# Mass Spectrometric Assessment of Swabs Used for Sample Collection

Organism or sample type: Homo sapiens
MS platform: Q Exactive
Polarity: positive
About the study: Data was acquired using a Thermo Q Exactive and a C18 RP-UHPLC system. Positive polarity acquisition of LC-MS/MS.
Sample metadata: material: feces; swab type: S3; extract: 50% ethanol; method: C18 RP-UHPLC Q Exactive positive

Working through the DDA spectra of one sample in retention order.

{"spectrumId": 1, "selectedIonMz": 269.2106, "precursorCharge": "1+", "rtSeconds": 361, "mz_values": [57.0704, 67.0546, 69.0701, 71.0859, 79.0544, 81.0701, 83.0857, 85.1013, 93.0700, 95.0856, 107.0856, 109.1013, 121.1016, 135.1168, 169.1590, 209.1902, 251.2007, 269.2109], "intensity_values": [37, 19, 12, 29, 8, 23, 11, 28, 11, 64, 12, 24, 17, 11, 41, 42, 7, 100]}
Composition C16H29O3+; not identified further.
Peaks:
  269.2109: precursor
  251.2007: C16H27O2+ loss of H2O
  209.1902: C14H25O+ loss of C2H4O2
  169.1590: C11H21O+
  135.1168: C10H15+
  121.1016: C9H13+
  109.1013: C8H13+
  107.0856: C8H11+
  95.0856: C7H11+
  93.0700: C7H9+
  85.1013: C6H13+
  83.0857: C6H11+
  81.0701: C6H9+
  79.0544: C6H7+
  71.0859: C5H11+
  69.0701: C5H9+
  67.0546: C5H7+
  57.0704: C4H9+

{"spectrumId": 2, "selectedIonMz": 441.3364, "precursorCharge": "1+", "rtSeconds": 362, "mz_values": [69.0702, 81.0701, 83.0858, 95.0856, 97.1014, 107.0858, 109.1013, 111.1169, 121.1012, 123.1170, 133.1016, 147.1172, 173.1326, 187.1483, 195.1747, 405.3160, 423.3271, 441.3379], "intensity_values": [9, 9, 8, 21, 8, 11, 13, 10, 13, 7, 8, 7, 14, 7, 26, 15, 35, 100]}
Composition C29H45O3+; not identified further.
Peaks:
  441.3379: precursor
  423.3271: C29H43O2+ loss of H2O
  405.3160: C29H41O+ loss of 2 H2O
  195.1747: C13H23O+
  187.1483: C14H19+
  173.1326: C13H17+
  147.1172: C11H15+
  133.1016: C10H13+
  123.1170: C9H15+
  121.1012: C9H13+
  111.1169: C8H15+
  109.1013: C8H13+
  107.0858: C8H11+
  97.1014: C7H13+
  95.0856: C7H11+
  83.0858: C6H11+
  81.0701: C6H9+
  69.0702: C5H9+

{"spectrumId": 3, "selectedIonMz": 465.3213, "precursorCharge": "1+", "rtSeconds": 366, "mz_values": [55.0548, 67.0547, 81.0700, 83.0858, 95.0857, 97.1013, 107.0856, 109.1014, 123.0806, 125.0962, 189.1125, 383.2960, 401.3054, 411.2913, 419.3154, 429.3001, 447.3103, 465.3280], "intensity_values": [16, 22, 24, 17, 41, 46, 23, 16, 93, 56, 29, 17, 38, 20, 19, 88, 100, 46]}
Composition C27H45O6+; not identified further.
Peaks:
  447.3103: C27H43O5+ loss of H2O
  429.3001: C27H41O4+ loss of 2 H2O
  419.3154: C26H43O4+ loss of CH2O2
  411.2913: C27H39O3+ loss of 3 H2O
  401.3054: C26H41O3+ loss of CH2O2 + H2O
  383.2960: C26H39O2+ loss of CH6O4
  189.1125: C9H17O4+
  125.0962: C8H13O+
  123.0806: C8H11O+
  109.1014: C8H13+
  107.0856: C8H11+
  97.1013: C7H13+
  95.0857: C7H11+
  83.0858: C6H11+
  81.0700: C6H9+
  67.0547: C5H7+
  55.0548: C4H7+

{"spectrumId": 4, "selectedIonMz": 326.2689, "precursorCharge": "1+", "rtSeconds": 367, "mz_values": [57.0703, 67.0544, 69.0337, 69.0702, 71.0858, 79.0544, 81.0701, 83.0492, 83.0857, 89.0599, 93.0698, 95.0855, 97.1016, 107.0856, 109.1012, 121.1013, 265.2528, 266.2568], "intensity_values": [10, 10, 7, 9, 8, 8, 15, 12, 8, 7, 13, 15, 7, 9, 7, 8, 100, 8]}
Composition C19H36NO3+; not identified further.
Peaks:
  265.2528: C18H33O+ loss of CH3NO2
  121.1013: C9H13+
  109.1012: C8H13+
  107.0856: C8H11+
  97.1016: C7H13+
  95.0855: C7H11+
  93.0698: C7H9+
  83.0857: C6H11+
  83.0492: C5H7O+
  81.0701: C6H9+
  79.0544: C6H7+
  71.0858: C5H11+
  69.0702: C5H9+
  69.0337: C4H5O+
  67.0544: C5H7+
  57.0703: C4H9+

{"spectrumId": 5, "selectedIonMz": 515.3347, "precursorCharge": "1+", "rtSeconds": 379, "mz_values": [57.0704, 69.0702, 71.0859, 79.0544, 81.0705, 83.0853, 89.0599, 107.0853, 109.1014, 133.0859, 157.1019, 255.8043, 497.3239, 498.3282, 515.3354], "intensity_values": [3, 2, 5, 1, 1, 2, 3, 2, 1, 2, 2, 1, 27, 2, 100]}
Likely formula C29H48O6 ([M+Na]+, ion C29H48NaO6+).
Peaks:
  515.3354: precursor
  497.3239: C29H46NaO5+ loss of H2O
  157.1019: C12H13+
  109.1014: C8H13+
  107.0853: C8H11+
  83.0853: C6H11+
  79.0544: C6H7+
  71.0859: C5H11+
  69.0702: C5H9+
  57.0704: C4H9+

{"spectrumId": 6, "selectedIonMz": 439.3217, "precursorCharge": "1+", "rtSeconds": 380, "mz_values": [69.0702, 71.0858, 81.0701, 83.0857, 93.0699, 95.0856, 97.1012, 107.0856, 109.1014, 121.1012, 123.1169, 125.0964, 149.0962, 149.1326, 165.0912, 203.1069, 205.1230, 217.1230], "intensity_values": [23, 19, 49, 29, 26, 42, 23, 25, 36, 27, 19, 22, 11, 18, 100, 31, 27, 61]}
Ion formula probably C29H43O3+. Class: Prenol lipids.
Peaks:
  217.1230: C14H17O2+
  205.1230: C13H17O2+
  203.1069: C13H15O2+
  165.0912: C10H13O2+
  149.1326: C11H17+
  149.0962: C10H13O+
  125.0964: C8H13O+
  123.1169: C9H15+
  121.1012: C9H13+
  109.1014: C8H13+
  107.0856: C8H11+
  97.1012: C7H13+
  95.0856: C7H11+
  93.0699: C7H9+
  83.0857: C6H11+
  81.0701: C6H9+
  71.0858: C5H11+
  69.0702: C5H9+

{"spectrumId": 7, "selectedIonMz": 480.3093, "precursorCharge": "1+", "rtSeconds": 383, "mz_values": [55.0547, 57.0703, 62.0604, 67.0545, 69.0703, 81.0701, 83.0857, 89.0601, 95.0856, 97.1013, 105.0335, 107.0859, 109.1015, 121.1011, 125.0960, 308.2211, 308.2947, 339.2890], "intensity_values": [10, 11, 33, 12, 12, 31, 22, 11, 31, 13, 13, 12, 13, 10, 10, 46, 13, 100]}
[M+H]+ of LPE 18:1, C23H46NO7P (rule-based lipid annotation). The chain is known only by its carbons and double bonds.
Peaks:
  339.2890: C21H39O3+
  308.2947: C20H38NO+
  125.0960: C8H13O+
  121.1011: C9H13+
  109.1015: C8H13+
  107.0859: C8H11+
  105.0335: C7H5O+
  97.1013: C7H13+
  95.0856: C7H11+
  89.0601: C4H9O2+
  83.0857: C6H11+
  81.0701: C6H9+
  69.0703: C5H9+
  67.0545: C5H7+
  62.0604: C2H8NO+
  57.0703: C4H9+
  55.0547: C4H7+

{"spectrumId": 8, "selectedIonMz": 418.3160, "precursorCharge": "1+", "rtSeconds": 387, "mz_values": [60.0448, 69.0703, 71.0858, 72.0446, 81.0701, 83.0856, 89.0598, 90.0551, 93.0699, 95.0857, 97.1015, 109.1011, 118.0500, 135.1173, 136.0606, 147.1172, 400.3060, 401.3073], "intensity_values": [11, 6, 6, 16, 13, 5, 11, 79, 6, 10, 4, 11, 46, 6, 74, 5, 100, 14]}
Likely formula C22H43NO6 ([M+H]+, ion C22H44NO6+).
Peaks:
  400.3060: C22H42NO5+ loss of H2O
  147.1172: C11H15+
  136.0606: C4H10NO4+
  135.1173: C10H15+
  118.0500: C4H8NO3+
  109.1011: C8H13+
  97.1015: C7H13+
  95.0857: C7H11+
  93.0699: C7H9+
  90.0551: C3H8NO2+
  83.0856: C6H11+
  81.0701: C6H9+
  72.0446: C3H6NO+
  71.0858: C5H11+
  69.0703: C5H9+
  60.0448: C2H6NO+
